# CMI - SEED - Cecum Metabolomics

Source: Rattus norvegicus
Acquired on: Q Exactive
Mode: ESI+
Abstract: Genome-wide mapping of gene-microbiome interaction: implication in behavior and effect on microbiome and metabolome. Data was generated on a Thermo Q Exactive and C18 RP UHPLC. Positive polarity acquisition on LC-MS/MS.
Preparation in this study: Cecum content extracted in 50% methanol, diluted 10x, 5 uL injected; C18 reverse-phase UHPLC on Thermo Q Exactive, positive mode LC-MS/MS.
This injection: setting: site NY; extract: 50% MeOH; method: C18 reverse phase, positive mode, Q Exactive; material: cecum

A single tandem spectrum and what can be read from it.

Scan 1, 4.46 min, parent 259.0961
[121.0646, 63] [C8H9O+]
[149.0597, 100] [C9H9O2+]
[165.0547, 33] [C9H9O3+ loss of C6H6O]
[259.0931, 7]
-> [M+H]+ of C15H14O4: O-Desmethylangolensin, CC(C(=O)c1ccc(O)cc1O)c1ccc(O)cc1.
Possible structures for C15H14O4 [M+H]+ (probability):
- O-Desmethylangolensin, CC(C(=O)c1ccc(O)cc1O)c1ccc(O)cc1, p=0.93
- none of these, p=0.07
